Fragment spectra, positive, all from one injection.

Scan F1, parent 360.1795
above 40% of base peak: 135.0433
10-40%: 342.1690 [C20H24NO4+ (H2O lost)]; 149.0224 [C8H5O3+]; 98.0595 [C5H8NO+]
below 10%: 177.0543 [C10H9O3+]; 178.1222 [C11H16NO+]; 225.0910 [C15H13O2+]; 145.0278 [C9H5O2+]; 180.1379 [C11H18NO+]; 136.0473
Annotation: Ion C20H26NO5+, likely [M+H]+ of C20H25NO5; structure open. Confidence 0.94. Retention 4.8 min.
Structure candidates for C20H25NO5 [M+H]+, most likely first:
- 21% O=C(C=CC=CCCC(O)C(O)c1ccc2c(c1)OCO2)N1CCCC1 (in silico)
- 79% other

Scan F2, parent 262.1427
above 40% of base peak: 177.0538 [C10H9O3+ (C5H11N lost)]; 145.0274 [C9H5O2+]
10-40%: 117.0328 [C8H5O+]; 262.1427 [C15H20NO3+ (precursor)]; 149.0585 [C9H9O2+]
below 10%: 178.0566; 146.0310
Annotation: Ion formula C15H20NO3+; adduct and structure open. Confidence 1.00. Retention 4.8 min.

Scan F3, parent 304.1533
above 40% of base peak: 135.0432; 201.0537 [C12H9O3+]
10-40%: 173.0576; 112.0746 [C6H10NO+]; 143.0465; 147.0430 [C9H7O2+]; 189.0529 [C11H9O3+]; 161.0595 [C10H9O2+]; 199.0399; 131.0489 [C9H7O+]
Annotation: Ion C17H22NO4+, likely [M+H]+ of C17H21NO4; structure open. Confidence 0.99. Retention 4.9 min.
Structure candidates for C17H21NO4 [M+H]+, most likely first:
- 12% O=C(C=CC(O)Cc1ccc2c(c1)OCO2)N1CCCCC1 (in silico)
- 88% other

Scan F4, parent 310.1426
above 40% of base peak: 310.1426 [C19H20NO3+ (precursor)]
10-40%: 225.0529 [C14H9O3+ (C5H11N lost)]; 167.0489 [C12H7O+]; 197.0584 [C13H9O2+]; 169.0648 [C12H9O+]; 195.0436 [C13H7O2+]
below 10%: 139.0533 [C11H7+]; 112.0749 [C6H10NO+]; 141.0699 [C11H9+]; 151.1002
Annotation: Ion formula C19H20NO3+; adduct and structure open. Confidence 0.99. Retention 4.9 min.

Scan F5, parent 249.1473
above 40% of base peak: 185.1313 [C14H17+ (CH2O2 + H2O lost)]; 157.1002 [C12H13+ (C3H8O3 lost)]; 143.0841 [C11H11+]; 109.0647 [C7H9O+]; 213.1254 [C15H17O+ (2 H2O lost)]; 231.1364 [C15H19O2+ (H2O lost)]; 145.1000 [C11H13+]; 170.1078 [C13H14+•]; 121.0640 [C8H9O+]
10-40%: 142.0768 [C11H10+•]
Annotation: Ion C15H21O3+, likely [M+H]+ of C15H20O3; structure open. Confidence 0.92. Retention 5.0 min.

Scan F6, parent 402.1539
above 40% of base peak: 253.0483 [C15H9O4+]; 366.1326 [C21H20NO5+ (2 H2O lost)]; 338.1378 [C20H20NO4+ (CH2O2 + H2O lost)]; 112.0752 [C6H10NO+]; 271.0587 [C15H11O5+]; 225.0535 [C14H9O3+]
10-40%: 273.0743 [C15H13O5+]; 258.1469 [C16H20NO2+]; 167.0693 [C9H11O3+]; 367.1380
Annotation: Tentative composition C21H24NO7+. Confidence 0.90. Retention 5.0 min.

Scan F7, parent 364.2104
above 40% of base peak: 135.0430
10-40%: 346.2000 [C20H28NO4+ (H2O lost)]; 72.0809 [C4H10N+]
below 10%: 136.0459; 257.1162; 277.1533; 149.0234 [C8H5O3+]; 229.1202 [C15H17O2+]; 173.0589 [C11H9O2+]; 347.2033
Annotation: Ion C20H30NO5+, likely [M+H]+ of C20H29NO5; structure open. Confidence 0.94. Retention 5.0 min.

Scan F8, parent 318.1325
above 40% of base peak: 201.0539 [C12H9O3+]
10-40%: 112.0749 [C6H10NO+]; 171.0441 [C11H7O2+]; 143.0480 [C10H7O+]; 115.0526; 135.0424; 215.0315; 202.0573; 173.0574
below 10%: 159.0415
Annotation: Ion C17H20NO5+, likely [M+H]+ of C17H19NO5; structure open. Confidence 0.92. Retention 5.0 min.
Structure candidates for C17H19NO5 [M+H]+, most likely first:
- 35% CC(C)C(NC(=O)C=CC=Cc1ccc2c(c1)OCO2)C(=O)O
- 65% other

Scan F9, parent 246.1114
above 40% of base peak: 175.0381 [C10H7O3+ (C4H9N lost)]; 145.0278 [C9H5O2+]
10-40%: 163.0383 [C9H7O3+ (C5H9N lost)]; 246.1117 [C14H16NO3+ (precursor)]; 117.0324 [C8H5O+]; 147.0433 [C9H7O2+ (C5H9NO lost)]
below 10%: 135.0436; 176.0395; 89.0384 [C7H5+]; 146.0306
Annotation: Ion formula C14H16NO3+; adduct and structure open. Confidence 1.00. Retention 5.0 min.

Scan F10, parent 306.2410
above 40% of base peak: 306.2416 [C19H32NO2+ (precursor)]; 288.2309 [C19H30NO+ (H2O lost)]
10-40%: 152.1054 [C9H14NO+]; 201.0547; 98.0956 [C6H12N+]; 135.0431
below 10%: 119.0856 [C9H11+]; 112.0753 [C6H10NO+]; 304.2629; 107.0821
Annotation: Ion formula C19H32NO2+; adduct and structure open. Confidence 0.91. Retention 5.0 min.

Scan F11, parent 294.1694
above 40% of base peak: 135.0431; 131.0484 [C9H7O+]
10-40%: 161.0587 [C10H9O2+]
below 10%: 276.1576 [C16H22NO3+ (H2O lost)]; 136.0471; 103.0540 [C8H7+]
Annotation: Ion formula C16H24NO4+; adduct and structure open. Class: Benzodioxoles. Confidence 0.99. Retention 5.1 min.

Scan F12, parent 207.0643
above 40% of base peak: 207.0643 [C11H11O4+ (precursor)]; 192.0408 [C10H8O4+•]; 164.0458 [C9H8O3+•]; 149.0226 [C8H5O3+ (C3H6O lost)]
10-40%: 163.0382 [C9H7O3+ (C2H4O lost)]; 121.0640 [C8H9O+ (C3H2O3 lost)]; 151.0745 [C9H11O2+ (C2O2 lost)]; 163.0747 [C10H11O2+ (CO2 lost)]; 148.0510 [C9H8O2+•]; 191.0332 [C10H7O4+ (CH4 lost)]
Annotation: Level 2: Citropten | C11H10O4 | [M+H]+ | COc1cc(OC)c2ccc(=O)oc2c1 Isomers are not excluded. Retention 5.1 min.

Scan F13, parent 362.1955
above 40% of base peak: 135.0433
10-40%: 144.1004 [C7H14NO2+]; 149.0222 [C8H5O3+]
below 10%: 180.1375 [C11H18NO+]; 112.0744 [C6H10NO+]; 136.0467; 131.0483 [C9H7O+]; 360.2174; 225.0898; 185.0581 [C12H9O2+]
Annotation: Ion C20H28NO5+, likely [M+H]+ of C20H27NO5; structure open. Confidence 0.91. Retention 5.1 min.
Structure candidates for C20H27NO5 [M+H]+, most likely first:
- 8% CC(C)CNC(=O)C=CC=CCCC(O)C(O)c1ccc2c(c1)OCO2 (in silico)
- 3% O=C(C=CCCCC(O)C(O)c1ccc2c(c1)OCO2)N1CCCCC1 (in silico)
- 89% other

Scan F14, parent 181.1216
above 40% of base peak: 135.1161 [C10H15+ (CH2O2 lost)]; 107.0851 [C8H11+ (C3H6O2 lost)]; 93.0695 [C7H9+ (C4H8O2 lost)]; 121.1001 [C9H13+ (C2H4O2 lost)]; 105.0694 [C8H9+ (C3H8O2 lost)]; 163.1107 [C11H15O+ (H2O lost)]; 181.1213 [C11H17O2+ (precursor)]; 145.1007 [C11H13+ (2 H2O lost)]; 91.0536 [C7H7+ (C4H10O2 lost)]
10-40%: 119.0849 [C9H11+ (C2H6O2 lost)]
Annotation: Level 3: C11H16O2 | [M+H]+ | Dihydroactinidiolide or isomer | C12(C)CCCC(C)(C)C1=CC(=O)O2. Retention 5.2 min.

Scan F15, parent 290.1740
above 40% of base peak: 137.0588 [C8H9O2+]
10-40%: 290.1740 [C17H24NO3+ (precursor)]; 138.0906 [C8H12NO+]
below 10%: 138.0625; 154.1220 [C9H16NO+]; 122.0355
Annotation: Ion formula C17H24NO3+; adduct and structure open. Confidence 0.99. Retention 5.2 min.

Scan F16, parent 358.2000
above 40% of base peak: 135.0436; 149.0226 [C8H5O3+]
10-40%: 274.1064 [C15H16NO4+ (C6H12 lost)]; 358.1992 [C21H28NO4+ (precursor)]; 246.1111 [C14H16NO3+]; 112.0747 [C6H10NO+]; 356.1442; 201.0556; 131.0475; 185.0585 [C12H9O2+]
Annotation: Ion formula C21H28NO4+; adduct and structure open. Confidence 0.93. Retention 5.2 min.

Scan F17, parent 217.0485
above 40% of base peak: 202.0251 [C11H6O4+•]
10-40%: 174.0302 [C10H6O3+•]; 217.0482 [C12H9O4+ (precursor)]
below 10%: 146.0352; 203.0281; 118.0407
Annotation: Level 2: Bergapten | C12H8O4 | [M+H]+ | COc1c2ccoc2cc2oc(=O)ccc12 The spectrum does not separate it from Isobergaptene (COc1cc2occc2c2oc(=O)ccc12). Retention 5.2 min.

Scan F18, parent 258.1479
above 40% of base peak: 173.0589 [C11H9O2+ (C5H11N lost)]
10-40%: 145.0638 [C10H9O+]; 155.0595; 117.0691 [C9H9+]; 258.1479 [C16H20NO2+ (precursor)]; 107.0484 [C7H7O+]
below 10%: 174.0621; 131.0482 [C9H7O+]; 152.1059 [C9H14NO+]; 151.0984
Annotation: Ion formula C16H20NO2+; adduct and structure open. Confidence 1.00. Retention 5.2 min.

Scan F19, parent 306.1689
above 40% of base peak: 135.0431; 131.0486 [C9H7O+]
10-40%: 161.0591 [C10H9O2+]; 288.1586 [C17H22NO3+ (H2O lost)]; 112.0751 [C6H10NO+]
below 10%: 86.0964 [C5H12N+]; 136.0468; 103.0536 [C8H7+]; 132.0517
Annotation: Ion C17H24NO4+, likely [M+H]+ of C17H23NO4; structure open. Class: Benzodioxoles. Confidence 0.99. Retention 5.3 min.

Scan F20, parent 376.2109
above 40% of base peak: 135.0431; 86.0962 [C5H12N+]
10-40%: 360.2156; 358.2009 [C21H28NO4+ (H2O lost)]; 151.0747 [C9H11O2+]
below 10%: 136.0468; 257.1148 [C16H17O3+]; 229.1212 [C15H17O2+]; 361.2203; 112.0754 [C6H10NO+]
Annotation: Ion C21H30NO5+, likely [M+H]+ of C21H29NO5; structure open. Confidence 0.94. Retention 5.3 min.
Structure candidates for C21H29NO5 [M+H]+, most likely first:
- 45% O=C(C=CCCCCC(O)C(O)c1ccc2c(c1)OCO2)N1CCCCC1
- 55% other

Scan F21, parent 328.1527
above 40% of base peak: 149.0230 [C8H5O3+]; 112.0753 [C6H10NO+]; 135.0424; 211.0384 [C13H7O3+]; 328.1515 [C19H22NO4+ (precursor)]; 243.0274; 183.0442 [C12H7O2+]
10-40%: 215.0703 [C13H11O3+]; 201.0538 [C12H9O3+]; 145.0289
Annotation: Ion C19H22NO4+, likely [M+H]+ of C19H21NO4; structure open. Confidence 0.92. Retention 5.3 min.
Structure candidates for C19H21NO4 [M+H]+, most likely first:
- 14% O=C(C=CC1OC1C=Cc1ccc2c(c1)OCO2)N1CCCCC1 (in silico)
- 86% other

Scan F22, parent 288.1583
above 40% of base peak: 203.0692 [C12H11O3+ (C5H11N lost)]
10-40%: 137.0587 [C8H9O2+]; 171.0428 [C11H7O2+]; 143.0481 [C10H7O+]; 288.1581 [C17H22NO3+ (precursor)]; 204.0726
below 10%: 175.0744 [C11H11O2+]; 115.0535 [C9H7+]; 160.0509; 188.0459
Annotation: Ion formula C17H22NO3+; adduct and structure open. Confidence 1.00. Retention 5.3 min.

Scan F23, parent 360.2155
above 40% of base peak: 135.0432; 165.0536 [C9H9O3+]; 86.0961 [C5H12N+]
10-40%: 360.2144 [C21H30NO4+ (precursor)]; 149.0223 [C8H5O3+]; 136.0462
below 10%: 166.0563; 150.0304; 131.0479 [C9H7O+]; 151.0743 [C9H11O2+]
Annotation: Ion formula C21H30NO4+; adduct and structure open. Confidence 0.93. Retention 5.3 min.

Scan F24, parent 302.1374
above 40% of base peak: 169.0638 [C12H9O+]; 112.0751 [C6H10NO+]; 141.0689 [C11H9+]; 199.0384 [C12H7O3+]; 131.0482 [C9H7O+]
10-40%: 215.0696 [C13H11O3+ (C4H9NO lost)]; 197.0583 [C13H9O2+]; 187.0742 [C12H11O2+]; 161.0586 [C10H9O2+]; 170.0672
Annotation: Tentative composition C17H20NO4+. May be an in-source fragment. Confidence 0.61. Retention 5.3 min.

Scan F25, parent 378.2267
above 40% of base peak: 135.0433; 86.0963 [C5H12N+]; 360.2161 [C21H30NO4+ (H2O lost)]
10-40%: 257.1164; 361.2189; 229.1214 [C15H17O2+]
below 10%: 136.0471; 107.0851 [C8H11+]; 173.0588 [C11H9O2+]; 199.1115 [C14H15O+]
Annotation: Ion C21H32NO5+, likely [M+H]+ of C21H31NO5; structure open. Confidence 0.99. Retention 5.3 min.
Structure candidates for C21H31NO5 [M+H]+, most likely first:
- 19% O=C(CCCCCCC(O)C(O)c1ccc2c(c1)OCO2)N1CCCCC1 (in silico)
- 81% other

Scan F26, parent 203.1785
above 40% of base peak: 105.0691 [C8H9+ (C7H14 lost)]; 119.0843 [C9H11+ (C6H12 lost)]; 147.1159 [C11H15+ (C4H8 lost)]; 133.1003 [C10H13+ (C5H10 lost)]; 115.0537
10-40%: 203.1786 [C15H23+ (precursor)]; 161.1318 [C12H17+ (C3H6 lost)]; 95.0855 [C7H11+]; 107.0849 [C8H11+ (C7H12 lost)]; 93.0701 [C7H9+]
Annotation: Ion formula C15H23+; adduct and structure open. Confidence 1.00. Retention 5.4 min.

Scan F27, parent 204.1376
above 40% of base peak: 131.0485 [C9H7O+ (C4H11N lost)]; 103.0536 [C8H7+]
10-40%: 148.0749 [C9H10NO+ (C4H8 lost)]; 105.0696 [C8H9+ (C5H9NO lost)]
below 10%: 204.1376 [C13H18NO+ (precursor)]; 132.0530; 119.0844 [C9H11+ (C4H7NO lost)]; 133.0994
Annotation: Ion C13H18NO+, likely [M+H]+ of C13H17NO; structure open. Confidence 0.96. Retention 5.4 min.
Structure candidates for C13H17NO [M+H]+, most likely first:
- 35% CC(C)CNC(=O)C=Cc1ccccc1
- 8% N-butyl-3-phenylprop-2-enamide, CCCCNC(=O)C=Cc1ccccc1
- 57% other

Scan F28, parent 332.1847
above 40% of base peak: 135.0435; 201.0902 [C13H13O2+]; 199.0385; 98.0596 [C5H8NO+]; 86.0960 [C5H12N+]
10-40%: 131.0483 [C9H7O+]; 175.0382 [C10H7O3+]; 332.1860 [C19H26NO4+ (precursor)]; 286.2524; 270.1109 [C16H16NO3+ (C3H10O lost)]
Annotation: Ion formula C19H26NO4+; adduct and structure open. Confidence 0.98. Retention 5.4 min.

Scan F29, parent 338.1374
above 40% of base peak: 201.0536 [C12H9O3+]; 121.0641 [C8H9O+]
10-40%: 135.0431; 143.0482 [C10H7O+]; 171.0429 [C11H7O2+]; 115.0537 [C9H7+]
below 10%: 202.0580; 173.0596 [C11H9O2+]; 338.1390 [C20H20NO4+ (precursor)]; 159.0433 [C10H7O2+]
Annotation: Ion formula C20H20NO4+; adduct and structure open. Class: Benzodioxoles. Confidence 1.00. Retention 5.5 min.

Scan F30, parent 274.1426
above 40% of base peak: 135.0431
10-40%: 274.1427 [C16H20NO3+ (precursor)]; 124.0749 [C7H10NO+]
below 10%: 136.0466; 139.0981
Annotation: Ion formula C16H20NO3+; adduct and structure open. Confidence 1.00. Retention 5.5 min.

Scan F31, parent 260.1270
above 40% of base peak: 175.0379 [C10H7O3+ (C5H11N lost)]; 145.0274 [C9H5O2+]
10-40%: 260.1271 [C15H18NO3+ (precursor)]; 163.0381 [C9H7O3+ caffeoyl acylium]
below 10%: 117.0327 [C8H5O+]; 147.0430 [C9H7O2+ coumaroyl acylium]; 176.0413; 135.0431
Annotation: Neutral formula C15H17NO3 ([M+H]+); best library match Ilepcimide, SMILES O=C(C=Cc1ccc2c(c1)OCO2)N1CCCCC1. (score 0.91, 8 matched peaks). Retention 5.5 min.

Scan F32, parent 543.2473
above 40% of base peak: 272.1271 [C16H18NO3+]
10-40%: 273.1303; 201.0536 [C12H9O3+]
below 10%: 135.0431
Annotation: Ion formula C32H35N2O6+; adduct and structure open. Confidence 1.00. Retention 5.6 min.

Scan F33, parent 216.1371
above 40% of base peak: 131.0482 [C9H7O+ (C5H11N lost)]; 103.0536 [C8H7+]
10-40%: 216.1372 [C14H18NO+ (precursor)]
below 10%: 132.0515
Annotation: Ion formula C14H18NO+; adduct and structure open. Confidence 1.00. Retention 5.6 min.

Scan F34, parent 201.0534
above 40% of base peak: 115.0535 [C9H7+ (C3H2O3 lost)]
10-40%: 143.0479 [C10H7O+ (C2H2O2 lost)]; 201.0536 [C12H9O3+ (precursor)]; 171.0428 [C11H7O2+ (CH2O lost)]
below 10%: 116.0567; 159.0429 [C10H7O2+ (C2H2O lost)]
Annotation: Ion formula C12H9O3+; adduct and structure open. Confidence 1.00. Possibly an in-source product of F32. Retention 5.6 min.

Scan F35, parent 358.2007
above 40% of base peak: 135.0436
10-40%: 86.0957 [C5H12N+]; 358.1991 [C21H28NO4+ (precursor)]; 213.0902 [C14H13O2+]; 137.0592 [C8H9O2+]; 131.0484 [C9H7O+]; 149.0228 [C8H5O3+]; 196.1691 [C12H22NO+]; 112.0740; 161.0597 [C10H9O2+]
Annotation: Ion formula C21H28NO4+; adduct and structure open. Confidence 1.00. Retention 5.7 min.

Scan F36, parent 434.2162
above 40% of base peak: 181.0852 [C10H13O3+]
10-40%: 215.0152; 344.2221 [C21H30NO3+ (C2H2O4 lost)]; 177.0910 [C11H13O2+]; 151.0741 [C9H11O2+]; 399.1776 [C23H27O6+ (H2O + NH3 lost)]; 135.0423; 182.0888; 351.1329
below 10%: 167.0699 [C9H11O3+]
Annotation: Ion formula C23H32NO7+; adduct and structure open. Confidence 0.98. Retention 5.8 min.

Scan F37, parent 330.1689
above 40% of base peak: 135.0434; 217.0852 [C13H13O3+]
10-40%: 154.1221 [C9H16NO+]; 245.0800 [C14H13O4+ (C5H11N lost)]; 149.0224 [C8H5O3+]; 182.1168 [C10H16NO2+]; 175.0380 [C10H7O3+]; 261.0384; 86.0960 [C5H12N+]
below 10%: 243.0285
Annotation: Ion C19H24NO4+, likely [M+H]+ of C19H23NO4; structure open. Confidence 0.96. Retention 5.8 min.

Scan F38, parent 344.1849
above 40% of base peak: 168.1372 [C10H18NO+]; 196.1324 [C11H18NO2+]; 135.0432
10-40%: 313.0696; 227.1047 [C15H15O2+]; 175.0385 [C10H7O3+]; 149.0225 [C8H5O3+]; 185.0595 [C12H9O2+]; 98.0598 [C5H8NO+]; 282.0885
Annotation: Ion formula C20H26NO4+; adduct and structure open. Confidence 0.92. Retention 5.8 min.

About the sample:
Source given for the study: food metagenome
MS platform: maXis
Preparation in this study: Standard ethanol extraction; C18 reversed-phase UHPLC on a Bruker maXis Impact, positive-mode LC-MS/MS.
Sample: method: C18 RP-UHPLC, positive mode, maXis Impact; extract: ethanol
Title: GFOP - Food - Plate10 complex condiments
